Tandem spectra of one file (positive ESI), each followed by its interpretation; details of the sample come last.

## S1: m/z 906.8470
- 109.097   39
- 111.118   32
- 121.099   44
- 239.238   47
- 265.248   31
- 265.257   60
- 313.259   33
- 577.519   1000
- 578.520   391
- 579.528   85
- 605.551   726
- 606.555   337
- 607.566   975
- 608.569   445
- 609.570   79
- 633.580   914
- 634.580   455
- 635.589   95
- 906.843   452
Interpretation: Composition C57H112NO6+; not identified further. Likely class: Glycerolipids. Retention time: 10.1 min. CE 20.
Peaks:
  239.238 C16H31O+
  577.519 C37H69O4+
  605.551 C39H73O4+
  607.566 C39H75O4+
  633.580 C41H77O4+
  634.580 C40H76NO4+
  906.843 C57H112NO6+ (precursor)

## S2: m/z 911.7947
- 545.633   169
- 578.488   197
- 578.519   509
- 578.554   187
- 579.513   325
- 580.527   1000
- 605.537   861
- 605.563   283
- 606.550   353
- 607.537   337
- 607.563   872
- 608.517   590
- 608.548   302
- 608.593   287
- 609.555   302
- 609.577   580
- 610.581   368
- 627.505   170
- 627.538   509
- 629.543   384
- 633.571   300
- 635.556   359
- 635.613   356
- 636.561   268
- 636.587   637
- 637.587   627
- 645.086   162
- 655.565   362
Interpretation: Not annotated. Retention time: 10.1 min. CE 20.

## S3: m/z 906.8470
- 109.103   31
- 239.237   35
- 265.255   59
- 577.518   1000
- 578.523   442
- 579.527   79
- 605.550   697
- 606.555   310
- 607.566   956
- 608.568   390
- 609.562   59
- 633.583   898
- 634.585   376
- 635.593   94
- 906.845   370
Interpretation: [M+NH4]+ of TG 54:1, C57H108O6 (rule-based lipid annotation). Sum composition; the individual chains are not resolved. Retention time: 10.1 min. CE 20.
Peaks:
  577.518 C37H69O4+
  605.550 C39H73O4+
  607.566 C39H75O4+
  633.583 C41H77O4+
  906.845 C57H112NO6+ (precursor)

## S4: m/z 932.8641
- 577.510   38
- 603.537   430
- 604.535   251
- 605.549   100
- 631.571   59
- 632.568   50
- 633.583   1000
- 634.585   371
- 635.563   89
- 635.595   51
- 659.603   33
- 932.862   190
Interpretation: [M+NH4]+ of TG 56:2, C59H110O6 (rule-based lipid annotation). Sum composition; the individual chains are not resolved. Retention time: 10.1 min. CE 20.
Peaks:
  603.537 C39H71O4+
  605.549 C39H73O4+
  633.583 C41H77O4+
  635.563 C40H75O5+
  635.595 C41H79O4+
  932.862 C59H114NO6+ (precursor)

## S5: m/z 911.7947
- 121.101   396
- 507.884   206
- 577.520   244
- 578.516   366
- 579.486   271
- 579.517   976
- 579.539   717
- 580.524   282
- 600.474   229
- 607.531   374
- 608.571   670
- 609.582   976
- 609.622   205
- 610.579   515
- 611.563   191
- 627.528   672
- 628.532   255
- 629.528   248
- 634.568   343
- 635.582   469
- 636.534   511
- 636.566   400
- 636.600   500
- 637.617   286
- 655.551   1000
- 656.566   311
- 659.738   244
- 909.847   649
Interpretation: No confident match or formula. Retention time: 10.1 min. CE 20.

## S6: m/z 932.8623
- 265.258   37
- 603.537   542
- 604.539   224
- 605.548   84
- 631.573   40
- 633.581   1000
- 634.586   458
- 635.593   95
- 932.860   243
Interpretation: Lipid: TG 56:2 (C59H110O6, [M+NH4]+). Retention time: 10.1 min. CE 20.
Peaks:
  603.537 C39H71O4+
  605.548 C39H73O4+
  633.581 C41H77O4+
  932.860 C59H114NO6+ (precursor)

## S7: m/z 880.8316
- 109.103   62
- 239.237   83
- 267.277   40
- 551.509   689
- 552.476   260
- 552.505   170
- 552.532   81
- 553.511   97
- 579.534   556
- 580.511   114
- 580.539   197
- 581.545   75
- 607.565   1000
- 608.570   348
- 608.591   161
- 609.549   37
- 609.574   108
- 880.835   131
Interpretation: triacylglycerol; TG 52:0; C55H106O6; [M+NH4]+. Sum composition; the individual chains are not resolved. Retention time: 10.2 min. CE 20.
Peaks:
  239.237 C16H31O+
  552.532 C35H70NO3+
  579.534 C37H71O4+
  607.565 C39H75O4+
  880.835 C55H110NO6+ (precursor)

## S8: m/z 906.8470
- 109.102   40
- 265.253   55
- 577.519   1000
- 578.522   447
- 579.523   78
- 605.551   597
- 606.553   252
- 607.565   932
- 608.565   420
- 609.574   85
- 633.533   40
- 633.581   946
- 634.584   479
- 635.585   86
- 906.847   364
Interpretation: Lipid: TG 54:1 (C57H108O6, [M+NH4]+). Sum composition; the individual chains are not resolved. Retention time: 10.2 min. CE 20.
Peaks:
  265.253 C18H33O+
  577.519 C37H69O4+
  605.551 C39H73O4+
  607.565 C39H75O4+
  633.581 C41H77O4+
  906.847 C57H112NO6+ (precursor)

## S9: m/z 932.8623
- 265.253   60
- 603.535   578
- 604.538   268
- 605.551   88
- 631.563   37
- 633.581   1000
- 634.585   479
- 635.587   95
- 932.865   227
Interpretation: [M+NH4]+ of TG 56:2, C59H110O6 (rule-based lipid annotation). Sum composition; the individual chains are not resolved. Retention time: 10.2 min. CE 20.
Peaks:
  265.253 C18H33O+
  603.535 C39H71O4+
  605.551 C39H73O4+
  633.581 C41H77O4+
  932.865 C59H114NO6+ (precursor)

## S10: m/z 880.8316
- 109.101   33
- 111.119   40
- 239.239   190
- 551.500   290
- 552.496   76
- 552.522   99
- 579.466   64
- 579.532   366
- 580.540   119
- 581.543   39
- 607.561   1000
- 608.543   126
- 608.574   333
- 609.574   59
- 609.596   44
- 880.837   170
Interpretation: triacylglycerol; TG 52:0; C55H106O6; [M+NH4]+. Retention time: 10.2 min. CE 20.
Peaks:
  552.496 C34H66NO4+
  579.532 C37H71O4+
  880.837 C55H110NO6+ (precursor)

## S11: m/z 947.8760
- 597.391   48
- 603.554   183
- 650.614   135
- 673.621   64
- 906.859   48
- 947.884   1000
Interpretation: Unknown. Retention time: 10.2 min. CE 20.

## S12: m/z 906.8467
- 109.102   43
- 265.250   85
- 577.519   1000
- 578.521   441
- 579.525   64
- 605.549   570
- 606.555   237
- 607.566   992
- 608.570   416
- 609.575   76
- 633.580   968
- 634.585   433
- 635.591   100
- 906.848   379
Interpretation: triacylglycerol; TG 54:1; C57H108O6; [M+NH4]+. Retention time: 10.2 min. CE 20.
Peaks:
  577.519 C37H69O4+
  605.549 C39H73O4+
  607.566 C39H75O4+
  633.580 C41H77O4+
  906.848 C57H112NO6+ (precursor)

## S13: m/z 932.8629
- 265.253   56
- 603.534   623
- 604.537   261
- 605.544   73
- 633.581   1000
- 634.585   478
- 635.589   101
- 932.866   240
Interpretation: [M+NH4]+ of TG 56:2, C59H110O6 (rule-based lipid annotation). Retention time: 10.2 min. CE 20.
Peaks:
  265.253 C18H33O+
  603.534 C39H71O4+
  633.581 C41H77O4+
  932.866 C59H114NO6+ (precursor)

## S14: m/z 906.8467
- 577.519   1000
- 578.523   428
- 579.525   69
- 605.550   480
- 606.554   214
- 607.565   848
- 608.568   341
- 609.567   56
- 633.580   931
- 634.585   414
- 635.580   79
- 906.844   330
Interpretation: [M+NH4]+ of TG 54:1, C57H108O6 (rule-based lipid annotation). Retention time: 10.2 min. CE 20.
Peaks:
  577.519 C37H69O4+
  605.550 C39H73O4+
  607.565 C39H75O4+
  633.580 C41H77O4+
  906.844 C57H112NO6+ (precursor)

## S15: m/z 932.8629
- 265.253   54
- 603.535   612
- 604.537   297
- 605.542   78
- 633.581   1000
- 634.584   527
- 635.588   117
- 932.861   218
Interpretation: Lipid: TG 56:2 (C59H110O6, [M+NH4]+). Sum composition; the individual chains are not resolved. Retention time: 10.2 min. CE 20.
Peaks:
  265.253 C18H33O+
  603.535 C39H71O4+
  633.581 C41H77O4+
  932.861 C59H114NO6+ (precursor)

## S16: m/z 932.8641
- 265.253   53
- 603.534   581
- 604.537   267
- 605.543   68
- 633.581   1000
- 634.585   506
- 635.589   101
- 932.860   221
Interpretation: Lipid: TG 56:2 (C59H110O6, [M+NH4]+). Sum composition; the individual chains are not resolved. Retention time: 10.2 min. CE 20.
Peaks:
  265.253 C18H33O+
  603.534 C39H71O4+
  633.581 C41H77O4+
  932.860 C59H114NO6+ (precursor)

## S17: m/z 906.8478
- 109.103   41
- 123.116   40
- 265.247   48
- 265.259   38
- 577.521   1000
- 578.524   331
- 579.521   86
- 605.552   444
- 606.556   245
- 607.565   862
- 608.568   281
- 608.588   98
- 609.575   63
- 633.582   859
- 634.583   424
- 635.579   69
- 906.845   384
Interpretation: triacylglycerol; TG 54:1; C57H108O6; [M+NH4]+. Only the total of carbons and double bonds is known. Retention time: 10.2 min. CE 20.
Peaks:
  577.521 C37H69O4+
  605.552 C39H73O4+
  607.565 C39H75O4+
  633.582 C41H77O4+
  906.845 C57H112NO6+ (precursor)

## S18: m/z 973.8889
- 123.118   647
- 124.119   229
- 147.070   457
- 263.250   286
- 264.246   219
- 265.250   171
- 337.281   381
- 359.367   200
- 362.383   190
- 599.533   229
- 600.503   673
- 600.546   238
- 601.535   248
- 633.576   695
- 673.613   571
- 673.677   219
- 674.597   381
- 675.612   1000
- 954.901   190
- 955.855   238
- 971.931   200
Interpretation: Composition C61H117N2O6+; not identified further. Another ion of the same compound would help confirm this. Retention time: 10.2 min. CE 20.
Peaks:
  123.118 C9H15+
  359.367 C26H47+
  599.533 C35H71N2O5+
  633.576 C36H77N2O6+
  673.613 C44H81O4+
  674.597 C42H78N2O4+•
  675.612 C43H81NO4+•
  955.855 C61H113NO6+•

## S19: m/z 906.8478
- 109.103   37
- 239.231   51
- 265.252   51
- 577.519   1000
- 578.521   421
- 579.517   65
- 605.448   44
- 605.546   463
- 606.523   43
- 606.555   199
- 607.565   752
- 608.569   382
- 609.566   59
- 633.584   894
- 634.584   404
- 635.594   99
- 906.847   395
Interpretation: Level 3: TG 54:1 | C57H108O6 | [M+NH4]+. Retention time: 10.2 min. CE 20.
Peaks:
  265.252 C18H33O+
  577.519 C37H69O4+
  607.565 C39H75O4+
  633.584 C41H77O4+
  906.847 C57H112NO6+ (precursor)

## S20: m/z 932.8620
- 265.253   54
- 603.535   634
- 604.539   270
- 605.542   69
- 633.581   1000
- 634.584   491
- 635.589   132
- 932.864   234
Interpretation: Lipid: TG 56:2 (C59H110O6, [M+NH4]+). Retention time: 10.2 min. CE 20.
Peaks:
  265.253 C18H33O+
  603.535 C39H71O4+
  633.581 C41H77O4+
  932.864 C59H114NO6+ (precursor)

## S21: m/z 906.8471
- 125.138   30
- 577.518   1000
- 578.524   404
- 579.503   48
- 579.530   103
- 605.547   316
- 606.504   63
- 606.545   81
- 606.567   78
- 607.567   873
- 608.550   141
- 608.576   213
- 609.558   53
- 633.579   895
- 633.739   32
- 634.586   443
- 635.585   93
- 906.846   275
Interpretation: triacylglycerol; TG 54:1; C57H108O6; [M+NH4]+. Sum composition; the individual chains are not resolved. Retention time: 10.2 min. CE 20.
Peaks:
  577.518 C37H69O4+
  606.545 C38H72NO4+
  607.567 C39H75O4+
  633.579 C41H77O4+
  906.846 C57H112NO6+ (precursor)

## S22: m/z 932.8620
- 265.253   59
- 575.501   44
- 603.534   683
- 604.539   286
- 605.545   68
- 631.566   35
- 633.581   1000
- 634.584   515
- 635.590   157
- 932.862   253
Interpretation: [M+NH4]+ of TG 56:2, C59H110O6 (rule-based lipid annotation). Retention time: 10.2 min. CE 20.
Peaks:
  265.253 C18H33O+
  575.501 C37H67O4+
  603.534 C39H71O4+
  633.581 C41H77O4+
  932.862 C59H114NO6+ (precursor)

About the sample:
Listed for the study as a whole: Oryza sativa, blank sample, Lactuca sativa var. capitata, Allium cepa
MS platform: Waters Xevo G2 Q-Tof
This injection: biomaterial provider: National BioResource Project; organism: Oryza rufipogon; strain: W1866; tissue: caryopsis
Study: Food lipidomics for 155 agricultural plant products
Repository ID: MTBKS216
